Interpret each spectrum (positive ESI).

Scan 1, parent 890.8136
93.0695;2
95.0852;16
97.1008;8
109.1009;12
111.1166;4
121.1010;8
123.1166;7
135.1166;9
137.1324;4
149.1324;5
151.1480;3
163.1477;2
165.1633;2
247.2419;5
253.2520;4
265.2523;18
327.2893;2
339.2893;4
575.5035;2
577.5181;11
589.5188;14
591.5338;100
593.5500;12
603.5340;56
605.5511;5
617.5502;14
Lipid: TG 53:2 (C56H104O6, [M+NH4]+). Observed at 28.4 min.
Peaks:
  95.0852: C7H11+
  97.1008: C7H13+
  109.1009: C8H13+
  111.1166: C8H15+
  121.1010: C9H13+
  123.1166: C9H15+
  135.1166: C10H15+
  149.1324: C11H17+
  247.2419: C18H31+
  253.2520: C17H33O+
  265.2523: C18H33O+
  577.5181: C37H69O4+
  589.5188: C38H69O4+
  591.5338: C38H71O4+
  593.5500: C38H73O4+
  603.5340: C39H71O4+
  605.5511: C39H73O4+
  617.5502: C40H73O4+

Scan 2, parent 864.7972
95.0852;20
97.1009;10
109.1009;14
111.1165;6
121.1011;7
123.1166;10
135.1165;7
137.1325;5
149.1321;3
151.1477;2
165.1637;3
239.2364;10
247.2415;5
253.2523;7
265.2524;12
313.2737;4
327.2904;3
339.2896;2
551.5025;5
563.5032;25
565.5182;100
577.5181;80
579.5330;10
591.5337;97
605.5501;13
[M+NH4]+ of TG 51:1, C54H102O6 (rule-based lipid annotation). Observed at 28.4 min.
Peaks:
  95.0852: C7H11+
  97.1009: C7H13+
  109.1009: C8H13+
  111.1165: C8H15+
  121.1011: C9H13+
  123.1166: C9H15+
  135.1165: C10H15+
  137.1325: C10H17+
  239.2364: C16H31O+
  247.2415: C18H31+
  253.2523: C17H33O+
  265.2524: C18H33O+
  551.5025: C35H67O4+
  563.5032: C36H67O4+
  565.5182: C36H69O4+
  577.5181: C37H69O4+
  579.5330: C37H71O4+
  591.5337: C38H71O4+
  605.5501: C39H73O4+

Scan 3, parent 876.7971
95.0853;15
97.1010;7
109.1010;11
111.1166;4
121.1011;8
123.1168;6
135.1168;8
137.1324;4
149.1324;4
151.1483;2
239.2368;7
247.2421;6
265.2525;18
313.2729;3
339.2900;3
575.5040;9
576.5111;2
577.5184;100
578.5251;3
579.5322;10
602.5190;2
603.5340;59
triacylglycerol; TG 52:2; C55H102O6; [M+NH4]+. Observed at 28.4 min.
Peaks:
  95.0853: C7H11+
  97.1010: C7H13+
  109.1010: C8H13+
  111.1166: C8H15+
  121.1011: C9H13+
  123.1168: C9H15+
  135.1168: C10H15+
  149.1324: C11H17+
  239.2368: C16H31O+
  247.2421: C18H31+
  265.2525: C18H33O+
  575.5040: C37H67O4+
  577.5184: C37H69O4+
  579.5322: C37H71O4+
  603.5340: C39H71O4+

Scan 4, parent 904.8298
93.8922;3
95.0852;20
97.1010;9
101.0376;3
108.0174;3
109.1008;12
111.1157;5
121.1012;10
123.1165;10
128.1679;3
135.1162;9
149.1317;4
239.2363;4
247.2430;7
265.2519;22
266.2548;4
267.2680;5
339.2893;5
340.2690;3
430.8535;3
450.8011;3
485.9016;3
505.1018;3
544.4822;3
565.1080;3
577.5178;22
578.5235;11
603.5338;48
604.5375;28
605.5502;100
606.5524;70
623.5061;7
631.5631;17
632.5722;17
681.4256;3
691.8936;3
[M+NH4]+ of TG 54:2, C57H106O6 (rule-based lipid annotation). Observed at 28.5 min.
Peaks:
  95.0852: C7H11+
  97.1010: C7H13+
  109.1008: C8H13+
  111.1157: C8H15+
  121.1012: C9H13+
  123.1165: C9H15+
  135.1162: C10H15+
  149.1317: C11H17+
  265.2519: C18H33O+
  267.2680: C18H35O+
  339.2893: C21H39O3+
  577.5178: C37H69O4+
  603.5338: C39H71O4+
  605.5502: C39H73O4+
  631.5631: C41H75O4+
  632.5722: C41H76O4+•

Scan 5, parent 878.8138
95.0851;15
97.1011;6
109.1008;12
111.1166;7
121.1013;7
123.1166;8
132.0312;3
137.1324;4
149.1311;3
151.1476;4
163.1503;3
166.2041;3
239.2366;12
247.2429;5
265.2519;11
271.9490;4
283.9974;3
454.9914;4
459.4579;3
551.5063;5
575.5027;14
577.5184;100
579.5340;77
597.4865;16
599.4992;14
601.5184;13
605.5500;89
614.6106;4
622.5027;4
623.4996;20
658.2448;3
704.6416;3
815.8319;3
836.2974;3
Level 3: TG 52:1 | C55H104O6 | [M+NH4]+. Observed at 28.5 min.
Peaks:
  95.0851: C7H11+
  97.1011: C7H13+
  109.1008: C8H13+
  111.1166: C8H15+
  121.1013: C9H13+
  123.1166: C9H15+
  239.2366: C16H31O+
  265.2519: C18H33O+
  577.5184: C37H69O4+
  579.5340: C37H71O4+
  605.5500: C39H73O4+

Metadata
Source: Homo sapiens
Acquired on: LTQ Velos ETD
Clinical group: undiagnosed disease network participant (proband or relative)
Method: LC-MS/MS lipidomics positive mode
Material: blood plasma
Dataset: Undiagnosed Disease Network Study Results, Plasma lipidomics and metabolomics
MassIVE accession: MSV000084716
